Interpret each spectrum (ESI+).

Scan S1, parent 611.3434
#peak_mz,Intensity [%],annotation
133.0879,12,
180.1029,11,
211.1232,6,C14H15N2+
271.1479,6,
285.1622,23,C22H21+
329.1513,15,
343.1681,25,C24H23O2+
344.1721,36,C19H24N2O4+•
345.1774,8,
468.2520,100,C31H34NO3+
469.2524,17,
593.3301,63,C33H45N4O6+ (H2O lost)
594.3303,13,
611.3448,91,C33H47N4O7+ (precursor)
ID: Ion C33H47N4O7+, likely [M+H]+ of C33H46N4O7; structure open. It comes off at 3.6 min.

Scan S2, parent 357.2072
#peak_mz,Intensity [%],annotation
109.1015,7,C8H13+
121.0656,30,
135.0811,15,C9H11O+
147.0811,18,C10H11O+
173.0979,10,
177.1294,8,
225.1274,10,C16H17O+
253.1593,10,C18H21O+
265.1591,17,C19H21O+ (C3H8O3 lost)
293.1916,24,
311.2009,33,C21H27O2+ (CH2O2 lost)
339.1962,100,C22H27O3+ (H2O lost)
340.1992,22,
357.2059,10,C22H29O4+ (precursor)
ID: Ion C22H29O4+, likely [M+H]+ of C22H28O4; structure open. It comes off at 4.2 min.
Structure candidates for C22H28O4 [M+H]+, most likely first: CC(C(=O)O)C1CCC2C3CCC4=CC(=O)C=CC4(C)C3C(=O)CC12C 0.08; CC1CC2C3CCC4=CC(=O)C=CC4(C)C3CCC2(C)C1C(=O)C(=O)O 0.05; CC(C(=O)O)C1CCC2C3CCC4=CC(=O)C=CC4(C)C3CC(=O)C12C (in silico) 0.05; CC1CC2C3CCC4=CC(=O)C=CC4(C)C34OC4CC2(C)C1C(=O)CO 0.04; something else 0.78

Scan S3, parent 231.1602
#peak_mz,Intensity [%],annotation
81.0722,7,
93.0714,17,
97.0657,16,
125.1298,8,
128.0548,6,
149.1329,38,C11H17+ (CH6O4 lost)
150.1359,14,
167.1436,48,C11H19O+ (CH2O2 + H2O lost)
175.0236,11,
185.0619,7,
185.1532,100,C11H21O2+ (CH2O2 lost)
197.1874,6,
219.9538,7,
231.1626,24,
ID: Ion C12H23O4+, likely [M+H]+ of C12H22O4; structure open. It comes off at 4.2 min.

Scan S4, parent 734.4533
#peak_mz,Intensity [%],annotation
89.0589,9,C4H9O2+
133.0869,6,
177.1137,6,
197.1174,8,C11H17O3+
215.1290,73,C14H17NO+•
216.1320,6,
259.1546,13,C13H23O5+
303.1779,8,C15H27O6+
347.2063,9,C17H31O7+
699.4105,8,C33H63O15+ (H2O + NH3 lost)
717.4260,16,C33H65O16+ (NH3 lost)
731.3866,6,
732.9246,4,
734.4533,100,C33H68NO16+ (precursor)
ID: Ion formula C33H68NO16+; adduct and structure open. It comes off at 4.0 min.

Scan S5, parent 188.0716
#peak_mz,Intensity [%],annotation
96.0442,5,C5H6NO+ (C6H4O lost)
105.9436,4,
118.0658,23,C8H8N+ (C3H2O2 lost)
118.9396,5,
124.9685,4,
128.9536,5,
143.0711,7,
144.0437,7,C9H6NO+ (C2H4O lost)
144.0862,12,
146.0600,36,C9H8NO+ (C2H2O lost)
153.9480,4,
163.9375,9,
170.0637,5,
188.0693,100,C11H10NO2+ (precursor)
ID: Ion formula C11H10NO2+; adduct and structure open. It comes off at 1.7 min.

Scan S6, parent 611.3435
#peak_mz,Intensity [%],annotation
194.0796,8,
285.1571,20,C14H23NO5+•
301.1534,11,C17H21N2O3+
329.1472,8,C18H21N2O4+
343.1689,16,C24H23O2+
344.1720,44,C19H24N2O4+•
345.1722,15,
468.2494,100,C26H34N3O5+
469.2537,31,
591.3184,10,
593.3331,65,C33H45N4O6+ (H2O lost)
594.3344,32,
609.3300,8,
611.3465,100,C33H47N4O7+ (precursor)
ID: Ion C33H47N4O7+, likely [M+H]+ of C33H46N4O7; structure open. Class: Tetrapyrroles and derivatives. It comes off at 3.6 min.
Structure candidates for C33H46N4O7 [M+H]+, most likely first: CCC1C(C=C2NC(Cc3[nH]c(CC4NC(=O)C(C(C)O)=C4C)c(C)c3CCC(=O)O)=C(CCC(=O)O)C2C)NC(=O)C1C 0.06; CC=C1C(O)NC(Cc2[nH]c(C=c3[nH]c(=C(O)C4NC(=O)C(C)C4CC)c(C)c3CCC(=O)O)c(CCC(=O)O)c2C)C1C 0.06; something else 0.88

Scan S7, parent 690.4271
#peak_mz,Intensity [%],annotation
89.0604,8,C4H9O2+
133.0869,13,
215.1283,71,C11H19O4+
216.1324,14,
259.1538,13,C13H23O5+
303.1820,12,C18H25NO3+•
329.2099,5,C21H29O3+
347.2122,11,
391.2313,4,
655.3976,12,
656.4062,8,
673.4077,10,
674.3998,6,
690.4275,100,C31H64NO15+ (precursor)
ID: Ion C31H64NO15+, likely [M+NH4]+ of C31H60O15; structure open. It comes off at 4.0 min.
Structure candidates for C31H60O15 [M+NH4]+, most likely first: O=C(O)CCCCCCCC(=O)OCCOCCOCCOCCOCCOCCOCCOCCOCCOCCOCCO (in silico) 0.19; something else 0.81

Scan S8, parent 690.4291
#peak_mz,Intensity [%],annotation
89.0603,7,C4H9O2+
133.0858,9,
177.1109,5,C8H17O4+
197.1198,5,
215.1284,60,C11H19O4+
216.1323,5,
217.1337,4,
259.1570,12,C16H21NO2+•
303.1842,6,
304.1817,4,
391.2401,4,
655.3915,8,C31H59O14+ (H2O + NH3 lost)
673.4011,13,C31H61O15+ (NH3 lost)
690.4281,100,C31H64NO15+ (precursor)
ID: Ion C31H64NO15+, likely [M+NH4]+ of C31H60O15; structure open. It comes off at 4.0 min.
Structure candidates for C31H60O15 [M+NH4]+, most likely first: O=C(O)CCCCCCCC(=O)OCCOCCOCCOCCOCCOCCOCCOCCOCCOCCOCCO (in silico) 0.19; something else 0.81

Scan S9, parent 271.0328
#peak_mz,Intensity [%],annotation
92.0505,16,
108.0451,22,C6H6NO+
116.0304,5,
156.0123,100,
157.0177,6,
158.0115,3,
271.0330,39,C9H11N4O2S2+ (precursor)
ID: C9H10N4O2S2, seen as [M+H]+. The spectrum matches sulfamethizole, Cc1nnc(NS(=O)(=O)c2ccc(N)cc2)s1 (MSI level 2). A positional isomer or stereoisomer could give the same spectrum. It comes off at 2.6 min.

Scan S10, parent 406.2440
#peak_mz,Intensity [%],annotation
93.0676,6,
95.0842,4,
107.0861,18,C8H11+
109.0981,4,
121.1032,11,
147.1235,4,
149.1331,100,C11H17+
150.1359,13,
207.1740,6,C14H23O+
209.1529,4,
269.1772,22,C18H23NO+•
327.2181,6,
329.1946,60,C17H29O6+ (C2H7NO2 lost)
330.1960,7,
ID: Ion formula C19H36NO8+; adduct and structure open. It comes off at 5.3 min.

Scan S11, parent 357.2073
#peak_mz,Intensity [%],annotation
121.0649,40,C8H9O+
135.0828,21,
147.0806,41,C10H11O+
161.0970,10,
173.0967,15,C12H13O+
225.1313,12,
253.1595,14,C18H21O+
265.1589,16,C19H21O+ (C3H8O3 lost)
267.1757,11,
293.1898,30,C21H25O+ (CH2O2 + H2O lost)
311.2020,38,
339.1967,100,C22H27O3+ (H2O lost)
340.1995,18,
341.2100,14,
ID: Ion C22H29O4+, likely [M+H]+ of C22H28O4; structure open. It comes off at 4.1 min.
Structure candidates for C22H28O4 [M+H]+, most likely first: CC(C(=O)O)C1CCC2C3CCC4=CC(=O)C=CC4(C)C3C(=O)CC12C 0.08; CC1CC2C3CCC4=CC(=O)C=CC4(C)C3CCC2(C)C1C(=O)C(=O)O 0.05; CC(C(=O)O)C1CCC2C3CCC4=CC(=O)C=CC4(C)C3CC(=O)C12C (in silico) 0.05; CC1CC2C3CCC4=CC(=O)C=CC4(C)C34OC4CC2(C)C1C(=O)CO 0.04; something else 0.78

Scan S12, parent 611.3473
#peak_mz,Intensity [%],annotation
89.0600,37,
103.0392,14,C4H7O3+
133.0868,47,
177.1130,21,
243.1527,16,
285.1581,13,C17H21N2O2+
301.1548,14,C17H21N2O3+
329.1514,14,
343.1646,16,C19H23N2O4+
344.1748,41,C22H22N3O+
468.2482,64,C26H34N3O5+
469.2535,29,
593.3370,48,
611.3403,100,C33H47N4O7+ (precursor)
ID: Ion C33H47N4O7+, likely [M+H]+ of C33H46N4O7; structure open. It comes off at 3.7 min.

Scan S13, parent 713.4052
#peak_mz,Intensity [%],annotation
121.0646,14,C8H9O+
147.0810,11,C10H11O+
173.0974,6,
177.1278,11,C12H17O+
225.1271,11,C16H17O+
253.1584,8,C18H21O+
265.1597,10,C19H21O+
266.1638,7,
293.1888,15,C21H25O+
311.2023,37,
339.1966,92,C22H27O3+
340.1981,18,
357.2060,100,C22H29O4+
358.2103,24,
ID: Ion formula C44H57O8+; adduct and structure open. It comes off at 4.2 min.

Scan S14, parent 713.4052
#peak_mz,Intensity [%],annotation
121.0634,10,
135.0841,8,
173.0963,8,C12H13O+
177.1297,15,
203.1437,8,C14H19O+
241.1225,8,C16H17O2+
253.1642,9,C11H25O6+
265.1608,13,
293.1891,11,C21H25O+
311.2043,29,C14H31O7+
339.1946,100,C22H27O3+
340.2004,22,
357.2071,92,C22H29O4+
358.2091,25,
ID: Ion formula C44H57O8+; adduct and structure open. It comes off at 4.2 min.

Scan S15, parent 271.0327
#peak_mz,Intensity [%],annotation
92.0505,11,
108.0455,14,
116.0290,5,
156.0119,100,C6H6NO2S+
157.0156,7,
269.1743,3,
271.0311,54,C9H11N4O2S2+ (precursor)
ID: C9H10N4O2S2, seen as [M+H]+. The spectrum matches sulfamethizole, Cc1nnc(NS(=O)(=O)c2ccc(N)cc2)s1 (MSI level 2). It comes off at 2.6 min.

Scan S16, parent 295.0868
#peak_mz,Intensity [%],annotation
135.0673,10,
177.0358,6,C10H9OS+
179.0516,4,C10H11OS+
187.0970,5,C10H11N4+
210.0719,8,
217.0561,6,
218.0618,5,
220.0782,20,
246.0566,16,C11H10N4OS+•
251.0965,100,C11H15N4OS+ (CO2 lost)
252.1006,12,
253.0934,4,
277.0758,63,C12H13N4O2S+ (H2O lost)
295.0867,71,C12H15N4O3S+ (precursor)
ID: Ion C12H15N4O3S+, likely [M+H]+ of C12H14N4O3S; structure open. It comes off at 2.5 min.

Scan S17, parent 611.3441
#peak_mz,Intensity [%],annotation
211.1263,13,
285.1578,9,C17H21N2O2+
301.1531,10,C17H21N2O3+
343.1646,24,C19H23N2O4+
344.1723,37,C19H24N2O4+•
345.1751,19,C14H25N4O6+
408.2285,9,C24H30N3O3+
467.2490,8,C22H35N4O7+
468.2491,100,C26H34N3O5+
469.2537,23,
486.2560,8,C26H36N3O6+
593.3351,51,C33H45N4O6+ (H2O lost)
594.3435,22,C33H46N4O6+•
611.3424,91,C33H47N4O7+ (precursor)
ID: Ion C33H47N4O7+, likely [M+H]+ of C33H46N4O7; structure open. It comes off at 3.6 min.
Structure candidates for C33H46N4O7 [M+H]+, most likely first: CCC1C(C=C2NC(Cc3[nH]c(CC4NC(=O)C(C(C)O)=C4C)c(C)c3CCC(=O)O)=C(CCC(=O)O)C2C)NC(=O)C1C 0.06; CC=C1C(O)NC(Cc2[nH]c(C=c3[nH]c(=C(O)C4NC(=O)C(C)C4CC)c(C)c3CCC(=O)O)c(CCC(=O)O)c2C)C1C 0.06; something else 0.88

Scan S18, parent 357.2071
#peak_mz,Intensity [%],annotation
121.0654,33,C8H9O+
135.0812,20,
147.0815,24,
161.0964,10,C11H13O+
173.0967,9,C12H13O+
177.1285,12,
225.1277,10,C16H17O+
265.1599,17,
293.1900,25,C21H25O+ (CH2O2 + H2O lost)
311.2012,34,C21H27O2+ (CH2O2 lost)
312.2068,9,
339.1966,100,C22H27O3+ (H2O lost)
340.1997,21,
357.2059,9,C22H29O4+ (precursor)
ID: Ion C22H29O4+, likely [M+H]+ of C22H28O4; structure open. It comes off at 4.1 min.
Structure candidates for C22H28O4 [M+H]+, most likely first: CC(C(=O)O)C1CCC2C3CCC4=CC(=O)C=CC4(C)C3C(=O)CC12C 0.08; CC1CC2C3CCC4=CC(=O)C=CC4(C)C3CCC2(C)C1C(=O)C(=O)O 0.05; CC(C(=O)O)C1CCC2C3CCC4=CC(=O)C=CC4(C)C3CC(=O)C12C (in silico) 0.05; CC1CC2C3CCC4=CC(=O)C=CC4(C)C34OC4CC2(C)C1C(=O)CO 0.04; something else 0.78

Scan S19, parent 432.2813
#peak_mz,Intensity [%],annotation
87.0449,3,
89.0603,51,C4H9O2+
90.0623,2,
133.0864,43,
177.1141,23,C11H15NO+•
221.1416,5,
265.1620,4,
309.1932,2,
327.1977,6,
353.2194,2,
415.2541,100,C18H39O10+ (NH3 lost)
416.2593,16,
417.2649,4,
432.2808,43,C18H42NO10+ (precursor)
ID: Ion formula C18H42NO10+; adduct and structure open. It comes off at 2.6 min.

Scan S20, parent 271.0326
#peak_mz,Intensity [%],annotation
92.0490,12,C6H6N+
108.0456,20,
109.0480,2,
116.0280,7,C3H6N3S+
156.0124,100,
157.0139,7,
158.0075,3,
177.9763,2,
271.0329,47,C9H11N4O2S2+ (precursor)
ID: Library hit: sulfamethizole; C9H10N4O2S2; [M+H]+; Cc1nnc(NS(=O)(=O)c2ccc(N)cc2)s1. It comes off at 2.6 min.

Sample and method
Source: Homo sapiens
Acquired on: maXis impact HD
Method: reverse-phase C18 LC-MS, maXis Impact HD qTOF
Material: stool (fecal swab)
Extract: 90% ethanol-water
Title: American Gut Phase 1 - Metabolomics
Tags: human, stool, fecal, metabolome
MassIVE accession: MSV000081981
